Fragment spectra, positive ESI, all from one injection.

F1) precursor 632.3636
strong (>30%): 257.2258 [C19H29+] 303.2313 [C20H31O2+] 115.0391 [C5H7O3+]
medium (5-30%): 133.0494 [C5H9O4+] 97.0287 [C5H5O2+] 73.0289 [C3H5O2+] 285.2209 [C20H29O+] 145.0491 [C6H9O4+] 321.2420 [C20H33O3+] 85.0290 [C4H5O2+] 127.0391 [C6H7O3+] 69.0340 [C4H5O+] 417.2621
weak (<5%): 87.0444 [C4H7O2+] 295.1014 259.0812 241.0698 150.0758 149.1322 57.0343 193.1220 180.0863
Interpretation: C31H54NO12+; most likely C31H50O12 as [M+NH4]+. No structure assigned. (p = 0.97). Elutes at 359 s.

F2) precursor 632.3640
strong (>30%): 257.2258 [C19H29+] 303.2313 [C20H31O2+] 133.0494 [C5H9O4+] 115.0390 [C5H7O3+]
medium (5-30%): 97.0287 [C5H5O2+] 87.0444 [C4H7O2+] 285.2213 [C20H29O+] 69.0341 [C4H5O+] 321.2418 [C20H33O3+] 85.0287 [C4H5O2+]
weak (<5%): 150.0760 [C5H12NO4+] 417.2631 145.0495 [C6H9O4+] 149.1320 259.0809 193.1226 295.1029 127.0388 161.1322 277.0915 241.0701 175.1480
Interpretation: C31H54NO12+; most likely C31H50O12 as [M+NH4]+. No structure assigned. Class: Prenol lipids. (p = 0.97). Elutes at 361 s.

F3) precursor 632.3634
strong (>30%): 257.2258 [C19H29+] 303.2313 [C20H31O2+] 133.0493 [C5H9O4+] 115.0390 [C5H7O3+]
medium (5-30%): 97.0286 [C5H5O2+] 87.0445 [C4H7O2+] 285.2210 [C20H29O+] 69.0341 [C4H5O+] 321.2422 [C20H33O3+] 150.0756 [C5H12NO4+] 85.0288 [C4H5O2+]
weak (<5%): 417.2625 259.0806 145.0496 295.1021 389.2664 57.0343 241.0701 277.0909 149.1325 127.0392 193.1222
Interpretation: C31H54NO12+; most likely C31H50O12 as [M+NH4]+. No structure assigned. Class: Prenol lipids. (p = 0.97). Elutes at 362 s.

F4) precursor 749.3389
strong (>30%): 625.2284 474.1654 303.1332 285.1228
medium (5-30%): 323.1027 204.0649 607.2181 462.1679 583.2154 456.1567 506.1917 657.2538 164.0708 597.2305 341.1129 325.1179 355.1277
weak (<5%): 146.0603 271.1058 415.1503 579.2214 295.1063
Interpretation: Not annotated. Elutes at 363 s.

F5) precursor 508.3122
strong (>30%): 197.1897 85.0288 [C4H5O2+] 179.1791 [C13H23+] 145.0493 [C6H9O4+] 133.0495 [C5H9O4+] 97.0287 [C5H5O2+] 73.0289 [C3H5O2+] 123.1169 [C9H15+] 115.0391 [C5H7O3+] 127.0389 [C6H7O3+]
medium (5-30%): 109.1014 [C8H13+] 163.0599 [C6H11O5+] 241.0704 [C11H13O6+] 97.1016 95.0857 137.1322 [C10H17+] 259.0811 [C11H15O7+] 69.0341 [C4H5O+] 223.0599 [C11H11O5+] 115.1119 83.0859 57.0342 [C3H5O+]
Interpretation: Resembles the [M+NH4]+ spectrum of 1-Octen-3-yl primeveroside (C=CC(CCCCC)OC1OC(COC2OCC(O)C(O)C2O)C(O)C(O)C1O, m/z 440.2490); the precursor differs by +C5H8. Formula C24H42O10, [M+NH4]+. The formula is firmer than the structure. Elutes at 365 s.

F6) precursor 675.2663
strong (>30%): 303.1335 [C16H19N2O4+] 625.2272 474.1655 [C26H24N3O6+] 323.1020 [C18H15N2O4+] 285.1231 [C16H17N2O3+]
medium (5-30%): 204.0646 583.2178 [C32H31N4O7+ loss of C3H8O3] 462.1655 [C25H24N3O6+] 607.2178 [C34H31N4O7+ loss of CH8O3] 325.1171 506.1906 [C24H30N2O10+•] 287.1022 [C15H15N2O4+] 456.1524 297.1225 [C17H17N2O3+] 432.1563 [C24H22N3O5+] 597.2299 146.0597 [C9H8NO+] 164.0712 [C9H10NO2+] 295.1093 341.1113 167.0328 444.1494
Interpretation: C35H39N4O10+; most likely C35H38N4O10 as [M+H]+. No structure assigned. Class: Tetrapyrroles and derivatives. (p = 0.98). Elutes at 366 s.
Ranked candidates for C35H38N4O10 [M+H]+: 0.18 CCc1c(Cc2[nH]c3c(c2C)C(=O)C(C(=O)OC)C3c2[nH]c(C=C3NC(=O)C(C(O)CO)=C3C)c(C)c2CCC(=O)O)[nH]c(C=O)c1C=O (in silico); 0.82 not listed

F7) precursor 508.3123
strong (>30%): 197.1897 85.0288 [C4H5O2+] 179.1792 [C13H23+] 97.0287 [C5H5O2+] 145.0493 [C6H9O4+] 133.0494 [C5H9O4+] 73.0290 [C3H5O2+] 123.1168 [C9H15+] 127.0389 [C6H7O3+] 115.0391 [C5H7O3+]
medium (5-30%): 109.1013 [C8H13+] 137.1323 [C10H17+] 259.0808 [C11H15O7+] 95.0858 163.0599 [C6H11O5+] 241.0702 [C11H13O6+] 69.0341 [C4H5O+] 223.0596 [C11H11O5+] 97.1015 115.1118 150.0758 [C5H12NO4+] 57.0342 [C3H5O+]
Interpretation: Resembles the [M+NH4]+ spectrum of 1-Octen-3-yl primeveroside (C=CC(CCCCC)OC1OC(COC2OCC(O)C(O)C2O)C(O)C(O)C1O, m/z 440.2490); the precursor differs by +C5H8. Likely C24H42O10, observed as [M+NH4]+. The link is tentative. Elutes at 366 s.

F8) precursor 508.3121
strong (>30%): 197.1898 [C13H25O+] 179.1790 [C13H23+] 85.0288 [C4H5O2+] 133.0494 [C5H9O4+] 145.0493 [C6H9O4+] 97.0287 [C5H5O2+] 123.1168 [C9H15+] 73.0290 [C3H5O2+] 109.1014 [C8H13+]
medium (5-30%): 115.0390 [C5H7O3+] 127.0391 [C6H7O3+] 95.0859 [C7H11+] 137.1323 [C10H17+] 163.0599 [C6H11O5+] 259.0816 [C11H15O7+] 97.1012 [C7H13+] 69.0342 [C4H5O+] 241.0701 [C11H13O6+] 115.1120 [C7H15O+] 223.0600 [C11H11O5+] 57.0343 [C3H5O+] 109.0285 [C6H5O2+]
Interpretation: C24H46NO10+; most likely C24H42O10 as [M+NH4]+. No structure assigned. (p = 0.95). Elutes at 367 s.
Ranked candidates for C24H42O10 [M+NH4]+: 0.37 CC1=C(CCC(C)OC2OC(COC3OCC(O)C(O)C3O)C(O)C(O)C2O)C(C)(C)CCC1; 0.63 not listed

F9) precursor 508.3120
strong (>30%): 197.1897 [C13H25O+] 179.1791 [C13H23+] 109.1013 [C8H13+] 133.0494 [C5H9O4+] 145.0492 [C6H9O4+] 123.1172 [C9H15+]
medium (5-30%): 73.0290 [C3H5O2+] 115.0390 [C5H7O3+] 127.1116 [C8H15O+] 97.0287 [C5H5O2+] 85.0289 [C4H5O2+] 127.0388 [C6H7O3+] 95.0858 [C7H11+] 97.1013 [C7H13+] 137.1321 [C10H17+] 128.1152 193.0496 [C10H9O4+] 223.0598 [C11H11O5+] 149.0234 [C8H5O3+] 83.0858 [C6H11+] 218.8544 277.0935
Interpretation: C24H46NO10+; most likely C24H42O10 as [M+NH4]+. No structure assigned. (p = 0.93). Elutes at 368 s.
Ranked candidates for C24H42O10 [M+NH4]+: 0.37 CC1=C(CCC(C)OC2OC(COC3OCC(O)C(O)C3O)C(O)C(O)C2O)C(C)(C)CCC1; 0.63 not listed

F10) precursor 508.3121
strong (>30%): 197.1897 [C13H25O+] 179.1790 [C13H23+] 115.0390 [C5H7O3+] 123.1168 [C9H15+] 97.0286 [C5H5O2+] 73.0289 [C3H5O2+] 85.0288 [C4H5O2+]
medium (5-30%): 145.0492 [C6H9O4+] 127.0390 [C6H7O3+] 109.1012 [C8H13+] 97.1015 [C7H13+] 137.1325 [C10H17+] 133.0494 [C5H9O4+] 95.0859 [C7H11+] 337.2761 69.0341 [C4H5O+] 241.0705 [C11H13O6+] 115.1119 [C7H15O+] 57.0342 [C3H5O+] 223.0599 [C11H11O5+] 163.0599 [C6H11O5+] 83.0859 [C6H11+]
Interpretation: C24H46NO10+; most likely C24H42O10 as [M+NH4]+. No structure assigned. (p = 0.95). Elutes at 369 s.
Ranked candidates for C24H42O10 [M+NH4]+: 0.37 CC1=C(CCC(C)OC2OC(COC3OCC(O)C(O)C3O)C(O)C(O)C2O)C(C)(C)CCC1; 0.63 not listed

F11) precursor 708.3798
strong (>30%): 349.2366 [C21H33O4+] 275.2004 [C18H27O2+]
medium (5-30%): 367.2474 [C21H35O5+] 293.2094 257.1891 [C18H25O+]
weak (<5%): 512.8264 650.2232 427.4781 325.9487 135.0497 68.0496
Interpretation: C33H58NO15+; most likely C33H54O15 as [M+NH4]+. No structure assigned. Class: Fatty Acyls. (p = 0.98). Elutes at 370 s.
Ranked candidates for C33H54O15 [M+NH4]+: 0.11 CCC=CCC1C(=O)C=CC1CCCCCCCC(=O)OC(CO)COC1OC(COC2OC(CO)C(O)C(O)C2O)C(O)C(O)C1O; 0.04 CCC=CCC1C(=O)C=CC1CCCCCCCC(=O)OCC(O)COC1OC(COC2OC(CO)C(O)C(O)C2O)C(O)C(O)C1O (in silico); 0.85 not listed

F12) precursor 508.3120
strong (>30%): 197.1897 [C13H25O+] 179.1791 [C13H23+] 123.1169 [C9H15+] 115.0391 [C5H7O3+] 97.0287 [C5H5O2+] 73.0290 [C3H5O2+]
medium (5-30%): 85.0288 [C4H5O2+] 109.1013 [C8H13+] 127.0389 [C6H7O3+] 145.0493 [C6H9O4+] 95.0859 [C7H11+] 137.1322 [C10H17+] 133.0495 [C5H9O4+] 241.0699 [C11H13O6+] 223.0598 [C11H11O5+] 97.1016 [C7H13+] 57.0343 [C3H5O+] 69.0341 [C4H5O+] 115.1120 [C7H15O+] 163.0600 [C6H11O5+] 259.0813 [C11H15O7+] 83.0860 [C6H11+]
Interpretation: C24H46NO10+; most likely C24H42O10 as [M+NH4]+. No structure assigned. (p = 0.95). Elutes at 371 s.
Ranked candidates for C24H42O10 [M+NH4]+: 0.37 CC1=C(CCC(C)OC2OC(COC3OCC(O)C(O)C3O)C(O)C(O)C2O)C(C)(C)CCC1; 0.63 not listed

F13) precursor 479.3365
strong (>30%): 461.3253 [C28H45O5+ loss of H2O]
medium (5-30%): 249.1118 [C14H17O4+] 479.3353 [C28H47O6+ (precursor)] 237.1115 [C13H17O4+] 443.3152 [C28H43O4+ loss of 2 H2O] 223.0958 [C12H15O4+] 317.0653
weak (<5%): 195.0651 189.0912 263.1265 305.1743 319.1881 209.0816 251.1278 303.0504 379.2467 277.1429 307.1915 183.0647 95.0857 177.0541 235.0968
Interpretation: Ion formula C28H47O6+; adduct and structure open. (p = 0.96). Elutes at 395 s.

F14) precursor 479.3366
strong (>30%): 461.3251 [C28H45O5+ loss of H2O]
medium (5-30%): 479.3365 [C28H47O6+ (precursor)] 249.1120 [C14H17O4+] 237.1116 [C13H17O4+] 443.3147 [C28H43O4+ loss of 2 H2O] 317.0654 223.0966 [C12H15O4+] 263.1274 [C15H19O4+]
weak (<5%): 251.1264 195.0653 303.0511 319.1899 209.0807 337.3994 95.0858 81.0705 277.1453 379.2474 189.0909 123.1165 305.1738 179.0352
Interpretation: Ion formula C28H47O6+; adduct and structure open. (p = 0.96). Elutes at 396 s.

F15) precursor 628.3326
strong (>30%): 271.2051 [C19H27O+] 253.1945 [C19H25+]
medium (5-30%): 317.2109 [C20H29O3+] 115.0390 [C5H7O3+] 73.0289 [C3H5O2+] 97.0285 [C5H5O2+]
weak (<5%): 145.0495 299.2001 85.0289 337.3988 133.0494 337.3604 57.0342 127.0389 69.0340 253.1676 61.0292
Interpretation: C31H50NO12+; most likely C31H46O12 as [M+NH4]+. No structure assigned. Class: Prenol lipids. (p = 0.99). Elutes at 397 s.

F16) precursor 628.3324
strong (>30%): 271.2050 [C19H27O+] 253.1944 [C19H25+]
medium (5-30%): 317.2107 [C20H29O3+] 73.0289 [C3H5O2+] 115.0390 [C5H7O3+] 337.3796
weak (<5%): 337.4195 97.0289 145.0487 69.0339 85.0290 272.9288 163.8715 133.0491 163.9912 50.9390
Interpretation: C31H50NO12+; most likely C31H46O12 as [M+NH4]+. No structure assigned. Class: Prenol lipids. (p = 0.99). Elutes at 398 s.

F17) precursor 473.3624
strong (>30%): 473.3619 [C30H49O4+ (precursor)] 217.1947 [C16H25+] 455.3513 [C30H47O3+ loss of H2O] 203.1790 [C15H23+]
medium (5-30%): 437.3409 [C30H45O2+ loss of 2 H2O] 191.1790 [C14H23+] 109.1014 [C8H13+] 205.1949 [C15H25+] 419.3326 187.1477 [C14H19+] 201.1632 [C15H21+] 107.0859 [C8H11+] 95.0859 [C7H11+] 135.1166 [C10H15+] 147.1163 [C11H15+] 121.1013 [C9H13+] 177.1632 123.1168 [C9H15+] 173.1324 [C13H17+] 189.1633 [C14H21+] 133.1009 [C10H13+] 159.1165 [C12H15+]
Interpretation: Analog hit: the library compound | CC(=O)OC(C)(C)C1CCC(C)(C2CCC3(C)C2CCC2C4(C)CCC(O)C(C)(C)C4CCC23C)O1 | [M+H]+ | delta -30.0470 | -C2H6. Likely C30H48O4, observed as [M+H]+. The scaffold is a hypothesis. Elutes at 425 s.

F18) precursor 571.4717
strong (>30%): 571.4711 [C37H63O4+ (precursor)]
medium (5-30%): 97.1014 [C7H13+] 83.0860 [C6H11+] 121.1014 [C9H13+] 93.0700 [C7H9+] 95.0858 [C7H11+] 81.0703 [C6H9+] 135.1166 [C10H15+] 111.1169 [C8H15+] 109.1013 [C8H13+] 107.0855 [C8H11+]
weak (<5%): 79.0547 [C6H7+] 133.1011 [C10H13+] 311.2581 [C19H35O3+] 149.1322 [C11H17+] 147.1161 [C11H15+] 145.1012 [C11H13+] 261.2213 [C18H29O+] 91.0546 [C7H7+] 119.0855 [C9H11+] 125.1322 [C9H17+] 131.0851 [C10H11+]
Interpretation: Ion formula C37H63O4+; adduct and structure open. (p = 0.99). Elutes at 435 s.

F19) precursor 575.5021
strong (>30%): 575.5005 [C37H67O4+ (precursor)] 95.0859 [C7H11+] 81.0703 [C6H9+]
medium (5-30%): 83.0857 [C6H11+] 67.0548 [C5H7+] 71.0861 [C5H11+] 109.1014 [C8H13+] 57.0706 [C4H9+] 97.1015 [C7H13+] 85.1015 [C6H13+] 123.1169 [C9H15+] 337.3535 69.0704 [C5H9+] 337.3188 137.1326 [C10H17+] 133.1011 [C10H13+] 263.2371 [C18H31O+] 107.0855 [C8H11+] 337.3882 304.2650 326.2967 [C24H38+•] 71.0961
Interpretation: C37H67O4+; most likely C37H68O5 as [M+H-H2O]+. No structure assigned. Class: Glycerolipids. (p = 0.91). Elutes at 438 s.

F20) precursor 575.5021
strong (>30%): 575.5009 [C37H67O4+ (precursor)] 95.0858 [C7H11+] 81.0702 [C6H9+] 67.0548 [C5H7+]
medium (5-30%): 109.1013 [C8H13+] 71.0861 [C5H11+] 83.0858 [C6H11+] 57.0706 [C4H9+] 69.0704 [C5H9+] 123.1167 [C9H15+] 97.1013 [C7H13+] 85.1015 [C6H13+] 137.1324 [C10H17+] 337.3546 121.1007 [C9H13+] 93.0704 [C7H9+] 175.1477 [C13H19+] 55.0549 [C4H7+] 337.3200 337.3901 135.1175 [C10H15+] 133.1007 [C10H13+]
Interpretation: C37H67O4+; most likely C37H68O5 as [M+H-H2O]+. No structure assigned. (p = 0.92). Elutes at 439 s.

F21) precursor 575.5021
strong (>30%): 575.5001 [C37H67O4+ (precursor)] 95.0859 [C7H11+] 81.0703 [C6H9+]
medium (5-30%): 57.0707 [C4H9+] 67.0549 [C5H7+] 109.1013 [C8H13+] 83.0860 [C6H11+] 69.0705 [C5H9+] 71.0861 [C5H11+] 123.1170 [C9H15+] 97.1015 [C7H13+] 85.1015 [C6H13+] 121.1013 [C9H13+] 337.2907 337.2565 137.1325 [C10H17+] 93.0702 [C7H9+] 107.0859 [C8H11+] 239.2381 133.1010 [C10H13+] 337.3250 55.0550 [C4H7+]
Interpretation: C37H67O4+; most likely C37H68O5 as [M+H-H2O]+. No structure assigned. Class: Glycerolipids. (p = 0.91). Elutes at 441 s.

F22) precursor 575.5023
strong (>30%): 575.5024 [C37H67O4+ (precursor)] 95.0859 [C7H11+] 81.0703 [C6H9+]
medium (5-30%): 71.0862 [C5H11+] 109.1012 [C8H13+] 57.0706 [C4H9+] 67.0550 [C5H7+] 83.0861 [C6H11+] 69.0704 [C5H9+] 123.1168 [C9H15+] 97.1016 [C7H13+] 85.1016 [C6H13+] 79.0545 [C6H7+] 55.0549 [C4H7+] 263.2372 [C18H31O+] 121.1016 [C9H13+] 93.0702 [C7H9+] 133.1012 [C10H13+] 386.8224 107.0857 [C8H11+] 175.1485 [C13H19+] 147.1162 [C11H15+]
Interpretation: C37H67O4+; most likely C37H68O5 as [M+H-H2O]+. No structure assigned. Class: Glycerolipids. (p = 0.94). Elutes at 443 s.

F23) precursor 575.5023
strong (>30%): 575.5009 [C37H67O4+ (precursor)] 81.0703 [C6H9+] 95.0859 [C7H11+]
medium (5-30%): 57.0706 [C4H9+] 67.0548 [C5H7+] 71.0861 [C5H11+] 109.1011 [C8H13+] 83.0859 [C6H11+] 69.0704 [C5H9+] 97.1015 [C7H13+] 85.1015 [C6H13+] 123.1167 [C9H15+] 55.0549 [C4H7+] 239.2361 [C16H31O+] 111.1167 [C8H15+] 93.0701 [C7H9+] 121.1014 [C9H13+] 337.3539 263.2362 [C18H31O+] 107.0856 [C8H11+] 149.1324 [C11H17+] 337.3216
Interpretation: C37H67O4+; most likely C37H68O5 as [M+H-H2O]+. No structure assigned. (p = 0.92). Elutes at 445 s.

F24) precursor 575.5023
strong (>30%): 575.5004 [C37H67O4+ (precursor)] 95.0859 [C7H11+] 81.0703 [C6H9+] 57.0706 [C4H9+] 67.0547 [C5H7+]
medium (5-30%): 109.1014 [C8H13+] 71.0861 [C5H11+] 85.1015 [C6H13+] 83.0860 [C6H11+] 123.1167 [C9H15+] 97.1014 [C7H13+] 69.0704 [C5H9+] 239.2365 [C16H31O+] 121.1011 [C9H13+] 107.0858 [C8H11+] 93.0702 [C7H9+] 263.2375 [C18H31O+] 439.4900 337.3053 133.1017 [C10H13+] 408.2061 79.0548 [C6H7+]
Interpretation: C37H67O4+; most likely C37H68O5 as [M+H-H2O]+. No structure assigned. Class: Glycerolipids. (p = 0.92). Elutes at 446 s.

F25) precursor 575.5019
strong (>30%): 575.5015 [C37H67O4+ (precursor)] 95.0858 [C7H11+] 81.0703 [C6H9+]
medium (5-30%): 71.0861 [C5H11+] 57.0706 [C4H9+] 109.1014 [C8H13+] 67.0548 [C5H7+] 85.1017 [C6H13+] 83.0860 [C6H11+] 69.0705 [C5H9+] 123.1168 [C9H15+] 97.1015 [C7H13+] 121.1010 [C9H13+] 239.2368 [C16H31O+] 137.1320 [C10H17+] 93.0700 [C7H9+] 263.2369 [C18H31O+] 107.0857 [C8H11+] 79.0546 [C6H7+] 133.1009 [C10H13+]
weak (<5%): 55.0551 [C4H7+] 105.0703 [C8H9+]
Interpretation: C37H67O4+; most likely C37H68O5 as [M+H-H2O]+. No structure assigned. Class: Glycerolipids. (p = 0.94). Elutes at 447 s.

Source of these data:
Organism or sample type: Cunonia capensis
MS platform: Orbitrap Fusion
Study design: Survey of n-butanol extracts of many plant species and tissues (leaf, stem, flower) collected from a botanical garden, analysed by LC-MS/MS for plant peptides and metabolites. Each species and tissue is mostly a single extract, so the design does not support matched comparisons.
Material: stem
Setting: botanical garden, adult live plants
Data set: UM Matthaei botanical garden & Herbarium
Keywords: Plant peptides
